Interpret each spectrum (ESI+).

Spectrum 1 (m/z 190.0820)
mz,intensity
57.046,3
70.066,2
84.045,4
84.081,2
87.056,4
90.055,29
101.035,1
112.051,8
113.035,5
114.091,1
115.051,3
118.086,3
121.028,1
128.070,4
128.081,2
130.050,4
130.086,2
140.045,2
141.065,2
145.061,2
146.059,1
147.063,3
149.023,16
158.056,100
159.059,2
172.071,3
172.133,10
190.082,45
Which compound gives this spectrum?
Ion C6H12N3O4+, likely [M+H]+ of C6H11N3O4; structure open. Estimated probability 0.94. Retention time: 1.6 min.
Structure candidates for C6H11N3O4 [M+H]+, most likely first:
- COC(=O)NC(=N)N(C)CC(=O)O (in silico) 0.14
- other 0.86

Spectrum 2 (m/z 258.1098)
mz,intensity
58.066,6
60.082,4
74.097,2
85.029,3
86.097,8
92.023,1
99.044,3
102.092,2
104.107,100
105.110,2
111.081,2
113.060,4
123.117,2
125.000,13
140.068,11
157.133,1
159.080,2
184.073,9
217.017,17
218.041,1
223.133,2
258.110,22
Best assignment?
The ion is C8H21NO6P+. Class: Glycerophospholipids. Estimated probability 1.00. Retention time: 1.7 min.

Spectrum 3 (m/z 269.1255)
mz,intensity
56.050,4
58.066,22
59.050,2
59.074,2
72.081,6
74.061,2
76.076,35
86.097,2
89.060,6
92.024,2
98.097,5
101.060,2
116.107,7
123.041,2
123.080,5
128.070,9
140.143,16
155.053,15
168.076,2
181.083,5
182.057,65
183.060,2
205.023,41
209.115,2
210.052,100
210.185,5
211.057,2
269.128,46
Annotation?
The ion is C14H18N2NaO2+. Another ion of the same compound would help confirm this. Estimated probability 0.95. Retention time: 1.8 min.

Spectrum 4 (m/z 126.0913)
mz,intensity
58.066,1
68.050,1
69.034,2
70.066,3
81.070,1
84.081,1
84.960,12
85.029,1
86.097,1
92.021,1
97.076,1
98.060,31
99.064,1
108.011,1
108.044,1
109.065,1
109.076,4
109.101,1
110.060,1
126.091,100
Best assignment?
The ion is C7H12NO+. May be an in-source fragment. Estimated probability 0.94. Retention time: 1.8 min.

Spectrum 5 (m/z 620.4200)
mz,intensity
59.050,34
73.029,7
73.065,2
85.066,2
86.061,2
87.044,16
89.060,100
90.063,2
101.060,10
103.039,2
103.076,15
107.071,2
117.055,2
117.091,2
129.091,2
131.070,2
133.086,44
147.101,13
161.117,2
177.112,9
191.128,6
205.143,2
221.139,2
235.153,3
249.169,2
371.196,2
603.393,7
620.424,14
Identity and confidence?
Ion C28H62NO13+, likely [M+NH4]+ of C28H58O13; structure open. Estimated probability 0.95. Retention time: 1.8 min.

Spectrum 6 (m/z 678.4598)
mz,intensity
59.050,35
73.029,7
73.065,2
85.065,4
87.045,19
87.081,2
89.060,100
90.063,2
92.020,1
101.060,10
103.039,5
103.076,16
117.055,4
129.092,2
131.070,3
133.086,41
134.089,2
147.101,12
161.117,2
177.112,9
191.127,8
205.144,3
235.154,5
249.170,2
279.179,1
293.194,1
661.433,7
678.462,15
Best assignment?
Ion C31H68NO14+, likely [M+NH4]+ of C31H64O14; structure open. Estimated probability 0.94. Retention time: 1.8 min.

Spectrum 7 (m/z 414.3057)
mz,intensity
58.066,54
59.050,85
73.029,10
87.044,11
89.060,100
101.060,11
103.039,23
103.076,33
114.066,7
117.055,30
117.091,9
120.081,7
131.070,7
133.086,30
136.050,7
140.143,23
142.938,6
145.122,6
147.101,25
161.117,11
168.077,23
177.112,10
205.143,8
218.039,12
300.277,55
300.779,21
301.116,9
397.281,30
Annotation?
The ion is C19H44NO8+. Class: Organooxygen compounds. Estimated probability 0.92. Retention time: 1.8 min.

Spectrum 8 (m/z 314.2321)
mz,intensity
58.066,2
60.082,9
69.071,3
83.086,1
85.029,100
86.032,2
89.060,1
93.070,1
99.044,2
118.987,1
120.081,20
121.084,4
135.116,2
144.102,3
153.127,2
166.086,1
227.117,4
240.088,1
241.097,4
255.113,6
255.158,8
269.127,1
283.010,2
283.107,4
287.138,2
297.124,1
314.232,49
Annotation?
The ion is C17H32NO4+. Class: Fatty Acyls. Estimated probability 1.00. Retention time: 1.8 min.

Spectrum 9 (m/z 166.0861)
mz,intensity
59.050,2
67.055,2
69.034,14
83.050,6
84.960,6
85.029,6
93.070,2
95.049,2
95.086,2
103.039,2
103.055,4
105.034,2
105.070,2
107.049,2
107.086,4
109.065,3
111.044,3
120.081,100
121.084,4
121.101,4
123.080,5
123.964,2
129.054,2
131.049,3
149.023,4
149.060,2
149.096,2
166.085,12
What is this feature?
The ion is C9H12NO2+. Estimated probability 1.00. Retention time: 1.8 min.

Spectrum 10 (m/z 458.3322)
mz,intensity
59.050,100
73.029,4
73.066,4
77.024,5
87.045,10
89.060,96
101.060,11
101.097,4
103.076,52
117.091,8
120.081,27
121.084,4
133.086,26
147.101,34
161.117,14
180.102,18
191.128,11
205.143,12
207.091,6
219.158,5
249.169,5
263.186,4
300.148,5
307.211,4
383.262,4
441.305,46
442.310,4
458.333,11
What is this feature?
The ion is C21H48NO9+. Class: Organooxygen compounds. Estimated probability 0.99. Retention time: 1.9 min.

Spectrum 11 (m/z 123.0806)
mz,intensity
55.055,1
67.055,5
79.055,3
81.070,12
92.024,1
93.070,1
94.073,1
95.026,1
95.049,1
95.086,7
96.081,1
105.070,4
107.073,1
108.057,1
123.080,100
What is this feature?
Ion C8H11O+, likely [M+H]+ of C8H10O; structure open. Class: Phenols. Estimated probability 0.94. Retention time: 1.9 min.
Structure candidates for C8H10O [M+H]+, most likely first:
- 3,4-Xylenol, Cc1ccc(O)cc1C 0.06
- 2-Methylbenzyl alcohol, Cc1ccccc1CO 0.04
- 2,4-dimethylphenol, Cc1ccc(O)c(C)c1 0.04
- 4-Ethylphenol, CCc1ccc(O)cc1 0.04
- 2,6-Xylenol, Cc1cccc(C)c1O 0.04
- other 0.78

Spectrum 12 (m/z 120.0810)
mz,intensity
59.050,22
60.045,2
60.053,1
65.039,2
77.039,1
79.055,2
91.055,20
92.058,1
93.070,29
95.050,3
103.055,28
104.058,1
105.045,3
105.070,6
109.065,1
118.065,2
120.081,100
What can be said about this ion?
The ion is C8H10N+. Estimated probability 1.00. Retention time: 1.9 min.

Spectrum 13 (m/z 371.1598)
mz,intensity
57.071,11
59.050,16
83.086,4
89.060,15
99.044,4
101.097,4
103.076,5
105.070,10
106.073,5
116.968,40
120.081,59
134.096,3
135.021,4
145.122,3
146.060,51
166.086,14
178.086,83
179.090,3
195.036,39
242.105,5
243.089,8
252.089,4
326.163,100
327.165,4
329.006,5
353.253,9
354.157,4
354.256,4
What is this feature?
Ion C20H23N2O5+, likely [M+H]+ of C20H22N2O5; structure open. Class: Carboxylic acids and derivatives. Estimated probability 0.97. Retention time: 1.9 min.
Structure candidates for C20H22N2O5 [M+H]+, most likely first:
- COC(=O)NC(Cc1ccccc1)C(=O)NC(Cc1ccccc1)C(=O)O 0.49
- other 0.51

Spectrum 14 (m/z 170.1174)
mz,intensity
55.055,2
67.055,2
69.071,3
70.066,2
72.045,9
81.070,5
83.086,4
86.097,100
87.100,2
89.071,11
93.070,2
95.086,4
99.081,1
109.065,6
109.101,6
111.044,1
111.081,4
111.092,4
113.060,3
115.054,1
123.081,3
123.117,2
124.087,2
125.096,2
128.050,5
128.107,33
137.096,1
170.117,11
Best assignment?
The ion is C9H16NO2+. May be an in-source fragment. Estimated probability 1.00. Retention time: 1.9 min.

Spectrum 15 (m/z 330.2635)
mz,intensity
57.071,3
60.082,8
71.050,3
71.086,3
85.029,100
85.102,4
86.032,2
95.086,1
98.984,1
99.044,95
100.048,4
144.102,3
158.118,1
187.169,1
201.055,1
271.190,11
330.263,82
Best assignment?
Level 3: CAR 11:0 | C18H35NO4 | [M+H]+. Retention time: 2.0 min.

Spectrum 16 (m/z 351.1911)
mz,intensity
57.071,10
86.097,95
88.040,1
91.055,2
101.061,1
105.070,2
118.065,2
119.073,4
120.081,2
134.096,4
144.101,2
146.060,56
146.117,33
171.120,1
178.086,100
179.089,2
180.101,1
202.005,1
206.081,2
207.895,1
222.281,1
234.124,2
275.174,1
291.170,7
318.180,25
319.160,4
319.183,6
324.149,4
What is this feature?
Ion C18H27N2O5+, likely [M+H]+ of C18H26N2O5; structure open. Class: Carboxylic acids and derivatives. Estimated probability 0.99. Retention time: 2.0 min.

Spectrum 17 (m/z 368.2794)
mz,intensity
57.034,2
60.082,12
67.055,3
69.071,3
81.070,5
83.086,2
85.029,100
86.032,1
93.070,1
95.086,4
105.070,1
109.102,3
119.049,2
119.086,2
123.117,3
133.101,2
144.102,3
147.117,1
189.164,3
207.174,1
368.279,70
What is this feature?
The ion is C21H38NO4+. Class: Fatty Acyls. Estimated probability 1.00. Retention time: 2.2 min.

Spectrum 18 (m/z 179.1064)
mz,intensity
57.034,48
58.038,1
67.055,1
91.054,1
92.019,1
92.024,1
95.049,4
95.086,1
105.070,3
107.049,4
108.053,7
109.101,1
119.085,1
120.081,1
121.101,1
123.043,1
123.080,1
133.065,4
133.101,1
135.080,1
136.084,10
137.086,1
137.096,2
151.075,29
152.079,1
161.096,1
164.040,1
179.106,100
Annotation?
Ion C11H15O2+, likely [M+H]+ of C11H14O2; structure open. Estimated probability 0.96. Retention time: 2.2 min.
Structure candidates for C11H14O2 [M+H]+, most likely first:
- 1-(4-ethoxyphenyl)propan-1-one, CCOc1ccc(C(=O)CC)cc1 0.06
- 5-phenylvaleric acid, O=C(O)CCCCc1ccccc1 0.04
- other 0.90

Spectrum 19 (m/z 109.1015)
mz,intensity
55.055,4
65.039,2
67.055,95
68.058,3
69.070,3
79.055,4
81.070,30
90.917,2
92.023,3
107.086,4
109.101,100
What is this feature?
The ion is C8H13+. Estimated probability 1.00. Retention time: 2.3 min.

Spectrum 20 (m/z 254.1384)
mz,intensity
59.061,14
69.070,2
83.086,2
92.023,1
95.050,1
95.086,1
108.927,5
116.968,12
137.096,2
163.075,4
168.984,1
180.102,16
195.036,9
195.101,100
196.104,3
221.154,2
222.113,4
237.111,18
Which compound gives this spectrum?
The ion is C13H20NO4+. Estimated probability 0.99. Retention time: 2.4 min.

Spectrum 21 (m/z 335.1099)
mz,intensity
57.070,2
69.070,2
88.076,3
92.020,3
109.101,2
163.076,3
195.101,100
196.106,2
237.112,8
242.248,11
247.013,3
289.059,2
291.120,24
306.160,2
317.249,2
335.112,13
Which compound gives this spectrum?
Ion C15H20NaO7+, likely [M+Na]+ of C15H20O7; structure open. Estimated probability 0.93. Retention time: 2.4 min.

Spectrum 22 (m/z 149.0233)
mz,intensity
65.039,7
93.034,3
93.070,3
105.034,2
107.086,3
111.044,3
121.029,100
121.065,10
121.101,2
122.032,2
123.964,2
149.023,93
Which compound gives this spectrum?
The ion is C8H5O3+. Estimated probability 0.99. Retention time: 2.5 min.

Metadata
Organism or sample type: Homo sapiens
Mass spectrometer: Q-Exactive MS
Study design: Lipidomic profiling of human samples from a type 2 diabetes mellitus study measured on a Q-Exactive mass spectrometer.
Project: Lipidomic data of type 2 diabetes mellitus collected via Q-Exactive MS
Tags: metabolomics
